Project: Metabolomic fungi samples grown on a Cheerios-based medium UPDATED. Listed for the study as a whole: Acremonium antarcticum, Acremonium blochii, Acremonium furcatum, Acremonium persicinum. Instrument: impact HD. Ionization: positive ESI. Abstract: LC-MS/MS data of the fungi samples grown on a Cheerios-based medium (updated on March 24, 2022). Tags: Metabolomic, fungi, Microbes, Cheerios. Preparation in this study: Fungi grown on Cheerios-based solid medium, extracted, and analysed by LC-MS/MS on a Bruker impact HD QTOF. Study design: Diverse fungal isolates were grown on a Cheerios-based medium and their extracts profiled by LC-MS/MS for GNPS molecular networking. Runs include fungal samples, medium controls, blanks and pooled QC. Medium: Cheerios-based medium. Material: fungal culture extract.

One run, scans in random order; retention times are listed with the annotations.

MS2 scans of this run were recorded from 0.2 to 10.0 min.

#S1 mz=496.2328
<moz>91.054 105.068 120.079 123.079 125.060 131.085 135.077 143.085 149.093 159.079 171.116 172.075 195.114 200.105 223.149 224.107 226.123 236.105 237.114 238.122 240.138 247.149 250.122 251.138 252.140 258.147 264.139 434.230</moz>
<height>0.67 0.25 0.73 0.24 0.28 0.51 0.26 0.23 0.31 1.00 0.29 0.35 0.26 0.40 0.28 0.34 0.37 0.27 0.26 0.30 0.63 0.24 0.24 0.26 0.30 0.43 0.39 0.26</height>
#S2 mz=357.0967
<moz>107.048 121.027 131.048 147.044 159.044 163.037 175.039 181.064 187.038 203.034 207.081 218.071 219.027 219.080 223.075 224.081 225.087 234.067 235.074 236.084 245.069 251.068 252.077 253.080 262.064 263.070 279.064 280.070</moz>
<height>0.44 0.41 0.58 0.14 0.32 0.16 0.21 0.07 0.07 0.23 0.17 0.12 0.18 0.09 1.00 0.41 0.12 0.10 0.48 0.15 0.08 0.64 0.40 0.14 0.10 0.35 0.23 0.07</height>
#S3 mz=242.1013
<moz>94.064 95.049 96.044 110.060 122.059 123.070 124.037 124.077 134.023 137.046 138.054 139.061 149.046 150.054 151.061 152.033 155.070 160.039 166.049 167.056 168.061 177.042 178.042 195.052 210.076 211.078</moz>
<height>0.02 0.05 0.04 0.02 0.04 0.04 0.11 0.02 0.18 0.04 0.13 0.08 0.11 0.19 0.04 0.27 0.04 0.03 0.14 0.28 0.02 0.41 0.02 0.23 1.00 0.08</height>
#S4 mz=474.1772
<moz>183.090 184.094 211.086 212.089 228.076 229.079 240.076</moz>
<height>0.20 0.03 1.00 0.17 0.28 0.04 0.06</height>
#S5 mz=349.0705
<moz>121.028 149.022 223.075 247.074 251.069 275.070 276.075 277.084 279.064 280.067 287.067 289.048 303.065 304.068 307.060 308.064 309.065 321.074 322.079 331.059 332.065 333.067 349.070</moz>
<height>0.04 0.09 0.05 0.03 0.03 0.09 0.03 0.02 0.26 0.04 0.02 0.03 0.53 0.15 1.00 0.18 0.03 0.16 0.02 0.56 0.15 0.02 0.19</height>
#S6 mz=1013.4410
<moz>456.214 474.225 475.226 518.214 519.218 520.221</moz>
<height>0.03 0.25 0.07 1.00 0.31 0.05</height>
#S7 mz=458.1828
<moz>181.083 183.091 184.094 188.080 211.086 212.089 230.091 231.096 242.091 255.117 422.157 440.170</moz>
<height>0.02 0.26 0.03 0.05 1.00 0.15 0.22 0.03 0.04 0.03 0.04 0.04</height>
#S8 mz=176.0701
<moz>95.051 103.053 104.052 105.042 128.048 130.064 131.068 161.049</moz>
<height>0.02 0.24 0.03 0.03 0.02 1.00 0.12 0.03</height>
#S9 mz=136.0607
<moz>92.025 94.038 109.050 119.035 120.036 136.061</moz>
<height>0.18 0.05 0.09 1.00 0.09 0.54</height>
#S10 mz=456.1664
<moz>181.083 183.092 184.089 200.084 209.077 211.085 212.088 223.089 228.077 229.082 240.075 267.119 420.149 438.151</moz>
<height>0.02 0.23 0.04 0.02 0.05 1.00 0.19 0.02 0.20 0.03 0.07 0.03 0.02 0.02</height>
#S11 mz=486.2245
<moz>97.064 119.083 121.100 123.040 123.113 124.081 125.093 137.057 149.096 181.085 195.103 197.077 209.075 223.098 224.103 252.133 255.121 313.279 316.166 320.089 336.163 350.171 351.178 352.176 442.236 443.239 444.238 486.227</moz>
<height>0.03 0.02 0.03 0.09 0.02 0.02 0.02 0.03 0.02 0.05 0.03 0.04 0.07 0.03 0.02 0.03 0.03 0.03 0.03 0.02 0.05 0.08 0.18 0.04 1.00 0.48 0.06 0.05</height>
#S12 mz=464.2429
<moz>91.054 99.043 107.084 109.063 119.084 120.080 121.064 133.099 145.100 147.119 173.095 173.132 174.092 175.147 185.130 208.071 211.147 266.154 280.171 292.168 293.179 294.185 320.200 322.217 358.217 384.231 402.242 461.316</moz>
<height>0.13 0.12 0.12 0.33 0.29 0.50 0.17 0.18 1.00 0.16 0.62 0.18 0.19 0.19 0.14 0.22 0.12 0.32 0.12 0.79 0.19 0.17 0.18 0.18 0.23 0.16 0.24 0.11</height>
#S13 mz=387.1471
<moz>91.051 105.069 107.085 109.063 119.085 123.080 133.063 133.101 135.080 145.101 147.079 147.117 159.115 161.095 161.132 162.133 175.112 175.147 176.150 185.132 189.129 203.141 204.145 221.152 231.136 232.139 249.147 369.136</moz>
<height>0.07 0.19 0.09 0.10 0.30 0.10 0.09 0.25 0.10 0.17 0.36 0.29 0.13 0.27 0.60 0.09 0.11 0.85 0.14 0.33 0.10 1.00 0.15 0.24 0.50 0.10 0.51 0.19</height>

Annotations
S1 (496.2328): Formula C28H33NO7, ion [M+H]+. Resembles Cytochalasine (CC1CC=CC2C3OC3(C)C(C)C3C(Cc4ccccc4)NC(=O)C23OC(=O)OC=CC(C)(O)C1=O) but not peak for peak; possibly an isomer. It comes off at 4.4 min.
S2 (357.0967): Fragments: 251.068 C16H11O3+, 223.075 C15H11O2+, 131.048 C9H7O+. [M+H]+ of Butyrolactone II (C19H16O7); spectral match. COC(=O)C1(Cc2ccc(O)cc2)OC(=O)C(O)=C1c1ccc(O)cc1 The isomer COC(=O)C1(Cc2ccc(O)cc2)OC(=O)C(=O)C1c1ccc(O)cc1 fits about as well. It comes off at 3.6 min.
S3 (242.1013): Fragment formulas: 210.076 C10H12NO4+, 152.033 C7H6NO3+. Likely formula C11H15NO5 ([M+H]+, ion C11H16NO5+). (p = 0.99). It comes off at 4.0 min.
Structure candidates for C11H15NO5 [M+H]+, most likely first: Methyl 2-amino-3,4,5-trimethoxybenzoate, COC(=O)c1cc(OC)c(OC)c(OC)c1N: 30% | methyl 6-amino-2,3,4-trimethoxybenzoate, COC(=O)c1c(N)cc(OC)c(OC)c1OC: 7% | methyl 2-amino-3,4,6-trimethoxybenzoate, COC(=O)c1c(OC)cc(OC)c(OC)c1N: 4% | something else: 59%
S4 (474.1772): Fragments: 240.076 C13H10N3O2+, 228.076 C12H10N3O2+, 211.086 C13H11N2O+, 183.090 C12H11N2+. Ion formula C25H24N5O5+; adduct and structure open. (p = 0.97). It comes off at 3.5 min.
S5 (349.0705): Likely formula C20H12O6 ([M+H]+, ion C20H13O6+). It comes off at 4.3 min.
Structure candidates for C20H12O6 [M+H]+, most likely first: Sphaerolone, O=C1C=C2OC3(O)CC(=O)c4c(O)cccc4C3=C2c2cccc(O)c21: 5% | 8-acetyl-1,6,11-trihydroxytetracene-5,12-dione, CC(=O)c1ccc2c(O)c3c(c(O)c2c1)C(=O)c1cccc(O)c1C3=O: 3% | O=C1C2=C3C(=O)c4c(O)cccc4C3(O)CC2C(=O)c2c(O)cccc21: 3% | something else: 89%
S6 (1013.4410): Ion formula C56H66N2NaO14+; adduct and structure open. It comes off at 4.4 min.
S7 (458.1828): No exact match. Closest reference: Fumiquinazoline a, CC1NC2N(C1=O)c1ccccc1C2(O)CC1C(=O)NC(C)c2nc3ccccc3c(=O)n21 ([M+H]+ 446.1823), shifted by +12.0000 (+C). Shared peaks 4, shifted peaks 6. So [M+H]+ of C25H23N5O4. The formula is firmer than the structure. It comes off at 3.7 min.
S8 (176.0701): Main product ions: 130.064 C9H8N+, 128.048 C9H6N+, 103.053 C8H7+. [M+H]+ of Indole-3-acetic acid (C10H9NO2); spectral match. O=C(O)Cc1c[nH]c2ccccc12. It comes off at 3.1 min.
S9 (136.0607): Fragment formulas: 119.035 C5H3N4+, 109.050 C4H5N4+, 92.025 C4H2N3+. Ion formula C5H6N5+; adduct and structure open. Likely class: Imidazopyrimidines. (p = 1.00). It comes off at 0.3 min.
S10 (456.1664): Peaks explained: 240.075 C13H10N3O2+, 211.085 C13H11N2O+, 183.092 C12H11N2+. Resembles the [M+H]+ spectrum of BRD-K35234321-001-01-9 (CC1C(=O)N2c3ccccc3C3(O)CC4C(=O)NC(C)(c5nc6ccccc6c(=O)n54)N1C23, m/z 444.1666); the precursor differs by +C. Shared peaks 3, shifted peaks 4. Likely C25H21N5O4, observed as [M+H]+. The formula is firmer than the structure. It comes off at 3.5 min.
S11 (486.2245): Ion formula C28H33NNaO5+; adduct and structure open. Another ion of the same compound would help confirm this. (p = 0.97). It comes off at 5.3 min.
S12 (464.2429): Ion formula C28H34NO5+; adduct and structure open. Likely class: Isoindoles and derivatives. It comes off at 5.3 min.
Structure candidates for C28H33NO5 [M+H]+, most likely first: Arundisin F, CC1=CCOC(=O)OC23C(=O)NC(Cc4ccccc4)C2C(C)C(C)=CC3C=CCC(C)C1=O: 25% | CC1=CCC(=O)OC23C(=O)NC(Cc4ccccc4)C2C(C)C2(C)OC2C3C=CCC(C)C1=O: 5% | something else: 70%
S13 (387.1471): Fragment formulas: 249.147 C15H21O3+, 203.141 C14H19O+, 175.147 C13H19+, 161.132 C12H17+. Likely formula C18H26O7S ([M+H]+, ion C18H27O7S+). (p = 0.92). It comes off at 3.4 min.
